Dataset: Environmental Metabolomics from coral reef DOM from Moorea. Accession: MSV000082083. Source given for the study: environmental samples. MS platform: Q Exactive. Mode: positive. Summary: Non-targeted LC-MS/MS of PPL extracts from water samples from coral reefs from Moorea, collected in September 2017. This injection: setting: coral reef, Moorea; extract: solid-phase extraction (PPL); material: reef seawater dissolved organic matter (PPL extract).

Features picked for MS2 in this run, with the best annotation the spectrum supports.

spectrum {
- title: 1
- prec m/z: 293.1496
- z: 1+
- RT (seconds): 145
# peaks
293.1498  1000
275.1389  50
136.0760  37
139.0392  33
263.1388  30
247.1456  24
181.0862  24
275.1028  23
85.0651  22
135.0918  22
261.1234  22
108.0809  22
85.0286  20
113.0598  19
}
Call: Composition C15H21N2O4+; not identified further.

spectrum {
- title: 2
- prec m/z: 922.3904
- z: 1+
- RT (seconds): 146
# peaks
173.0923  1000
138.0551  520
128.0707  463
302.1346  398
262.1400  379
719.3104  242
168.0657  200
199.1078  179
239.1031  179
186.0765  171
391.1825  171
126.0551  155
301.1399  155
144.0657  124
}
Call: [M+H]+ of C37H59N7O20. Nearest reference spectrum (NAG)(anNAM)-AemA, CC(=O)NC1C(OC2C3COC(O3)C(NC(C)=O)C2OC(C)C(=O)NC(C)C(=O)NC(CCC(=O)NC(CCCC(N)C(=O)O)C(=O)NC(C)C(=O)O)C(=O)O)OC(CO)C(O)C1O; the fit is partial, so an isomer is as likely.

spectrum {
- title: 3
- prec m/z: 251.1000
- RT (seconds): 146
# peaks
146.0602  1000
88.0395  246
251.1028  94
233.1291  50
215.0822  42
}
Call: No confident match or formula.

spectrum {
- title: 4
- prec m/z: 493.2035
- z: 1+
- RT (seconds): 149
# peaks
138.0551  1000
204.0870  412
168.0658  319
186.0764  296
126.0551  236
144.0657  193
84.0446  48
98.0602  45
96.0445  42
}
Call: Peaks explained: 204.0870 C8H14NO5+, 186.0764 C8H12NO4+, 168.0658 C8H10NO3+, 144.0657 C6H10NO3+, 138.0551 C7H8NO2+, 126.0551 C6H8NO2+. Composition C20H33N2O12+; not identified further. Likely class: Organooxygen compounds.

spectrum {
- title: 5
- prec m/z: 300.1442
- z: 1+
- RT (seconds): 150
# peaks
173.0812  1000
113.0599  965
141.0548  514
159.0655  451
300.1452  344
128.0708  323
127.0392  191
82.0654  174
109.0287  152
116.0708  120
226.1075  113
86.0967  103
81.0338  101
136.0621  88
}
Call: Fragments: 173.0812 C8H13O4+, 141.0548 C7H9O3+, 113.0599 C6H9O2+. Ion C14H22NO6+, likely [M+H]+ of C14H21NO6; structure open. Likely class: Carboxylic acids and derivatives.

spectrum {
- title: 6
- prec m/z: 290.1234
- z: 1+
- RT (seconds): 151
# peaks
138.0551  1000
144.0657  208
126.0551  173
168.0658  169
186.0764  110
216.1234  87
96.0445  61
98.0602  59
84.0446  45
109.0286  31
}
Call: Composition C12H20NO7+; not identified further. Likely class: Organooxygen compounds.
Structure candidates for C12H19NO7 [M+H]+, most likely first: C=C(C)C(=O)OC1OC(CO)C(O)C(O)C1NC(C)=O 0.13; CC(=O)N(C(=O)C1CC1)C1C(O)OC(CO)C(O)C1O (in silico) 0.04; C=C(C)C(=O)OCC1OC(O)C(NC(C)=O)C(O)C1O 0.03; other 0.80

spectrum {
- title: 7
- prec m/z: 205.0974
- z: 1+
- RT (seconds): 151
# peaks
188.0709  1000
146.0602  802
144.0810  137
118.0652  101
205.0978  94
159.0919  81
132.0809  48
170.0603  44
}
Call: Fragments: 188.0709 C11H10NO2+, 146.0602 C9H8NO+. Neutral formula C11H12N2O2 ([M+H]+); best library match Tryptophan, SMILES NC(Cc1c[nH]c2ccccc12)C(=O)O. Could also be O=C(O)CNCc1c[nH]c2ccccc12. (Organoheterocyclic compounds > Indoles and derivatives)

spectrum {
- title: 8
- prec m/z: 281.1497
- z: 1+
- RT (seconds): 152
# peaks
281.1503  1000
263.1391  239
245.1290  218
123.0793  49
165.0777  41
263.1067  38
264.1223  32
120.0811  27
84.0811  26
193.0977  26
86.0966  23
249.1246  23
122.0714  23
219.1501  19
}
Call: Composition C14H21N2O4+; not identified further.

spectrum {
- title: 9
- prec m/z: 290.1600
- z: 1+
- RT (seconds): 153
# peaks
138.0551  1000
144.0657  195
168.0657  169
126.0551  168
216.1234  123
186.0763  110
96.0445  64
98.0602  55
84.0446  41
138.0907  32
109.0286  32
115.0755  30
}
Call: Ion C13H24NO6+, likely [M+H]+ of C13H23NO6; structure open. Likely class: Organooxygen compounds.
Structure candidates for C13H23NO6 [M+H]+, most likely first: CC(=O)NC1C(OC2CCCC2)OC(CO)C(O)C1O 0.30; C=CCCCOC1OC(CO)C(O)C(O)C1NC(C)=O 0.18; CCOC1OC2COC(C)(C)OC2C(O)C1NC(C)=O 0.05; other 0.47

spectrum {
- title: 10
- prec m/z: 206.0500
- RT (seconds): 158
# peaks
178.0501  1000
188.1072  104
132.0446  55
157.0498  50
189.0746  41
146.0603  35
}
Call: Not annotated.

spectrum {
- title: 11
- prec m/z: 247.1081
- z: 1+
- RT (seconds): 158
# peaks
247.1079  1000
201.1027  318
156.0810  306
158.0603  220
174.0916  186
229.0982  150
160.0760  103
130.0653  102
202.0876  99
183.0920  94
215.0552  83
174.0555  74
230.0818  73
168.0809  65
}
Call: Composition C13H15N2O3+; not identified further.

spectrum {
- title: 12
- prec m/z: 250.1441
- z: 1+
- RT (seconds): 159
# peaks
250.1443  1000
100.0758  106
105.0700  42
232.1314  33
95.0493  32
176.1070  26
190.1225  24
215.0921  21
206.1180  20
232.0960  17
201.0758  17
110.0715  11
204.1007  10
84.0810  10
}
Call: Composition C14H20NO3+; not identified further.

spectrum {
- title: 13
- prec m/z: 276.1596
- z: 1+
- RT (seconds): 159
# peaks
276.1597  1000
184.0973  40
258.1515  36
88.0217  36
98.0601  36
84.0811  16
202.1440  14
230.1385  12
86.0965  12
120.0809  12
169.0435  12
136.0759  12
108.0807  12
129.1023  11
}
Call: Peaks explained: 184.0973 C9H14NO3+, 98.0601 C5H8NO+, 86.0965 C5H12N+, 84.0811 C5H10N+. Composition C16H22NO3+; not identified further.

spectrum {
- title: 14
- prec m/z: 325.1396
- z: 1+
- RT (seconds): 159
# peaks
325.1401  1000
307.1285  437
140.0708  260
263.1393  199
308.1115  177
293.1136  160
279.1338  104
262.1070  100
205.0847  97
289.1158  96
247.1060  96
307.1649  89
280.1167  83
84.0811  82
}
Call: Composition C15H21N2O6+; not identified further.

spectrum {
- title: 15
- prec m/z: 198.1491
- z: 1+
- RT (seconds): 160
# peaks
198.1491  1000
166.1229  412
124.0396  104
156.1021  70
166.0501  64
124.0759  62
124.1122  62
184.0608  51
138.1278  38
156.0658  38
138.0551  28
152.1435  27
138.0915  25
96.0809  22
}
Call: Composition C11H20NO2+; not identified further.

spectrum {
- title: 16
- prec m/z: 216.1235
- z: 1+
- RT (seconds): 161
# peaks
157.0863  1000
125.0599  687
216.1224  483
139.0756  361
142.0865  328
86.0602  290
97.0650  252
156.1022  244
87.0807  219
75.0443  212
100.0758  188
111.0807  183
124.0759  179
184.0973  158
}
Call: Composition C10H18NO4+; not identified further.

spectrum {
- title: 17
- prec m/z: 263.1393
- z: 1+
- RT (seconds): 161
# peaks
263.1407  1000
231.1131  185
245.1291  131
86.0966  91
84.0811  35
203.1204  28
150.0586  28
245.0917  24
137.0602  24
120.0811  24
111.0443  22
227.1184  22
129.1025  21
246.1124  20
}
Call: Main product ions: 245.1291 C14H17N2O2+, 231.1131 C13H15N2O2+, 86.0966 C5H12N+, 84.0811 C5H10N+. Composition C14H19N2O3+; not identified further.

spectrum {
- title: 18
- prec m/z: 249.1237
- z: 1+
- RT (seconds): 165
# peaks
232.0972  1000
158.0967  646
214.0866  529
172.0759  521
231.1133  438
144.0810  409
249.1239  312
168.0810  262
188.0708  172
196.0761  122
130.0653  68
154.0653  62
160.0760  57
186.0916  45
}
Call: Composition C13H17N2O3+; not identified further.

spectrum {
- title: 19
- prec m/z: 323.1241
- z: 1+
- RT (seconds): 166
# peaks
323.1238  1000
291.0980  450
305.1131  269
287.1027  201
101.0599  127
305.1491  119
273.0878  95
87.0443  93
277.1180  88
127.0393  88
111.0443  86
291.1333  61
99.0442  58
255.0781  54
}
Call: Composition C15H19N2O6+; not identified further.

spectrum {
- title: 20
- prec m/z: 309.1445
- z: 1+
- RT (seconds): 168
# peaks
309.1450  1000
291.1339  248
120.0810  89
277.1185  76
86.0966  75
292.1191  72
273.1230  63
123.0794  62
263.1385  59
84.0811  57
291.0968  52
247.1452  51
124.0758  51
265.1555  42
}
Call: Assigned ions: 292.1191 C15H18NO5+, 291.1339 C15H19N2O4+, 277.1185 C14H17N2O4+, 273.1230 C15H17N2O3+, 120.0810 C8H10N+, 86.0966 C5H12N+. Ion C15H21N2O5+, likely [M+H]+ of C15H20N2O5; structure open. Likely class: Carboxylic acids and derivatives.
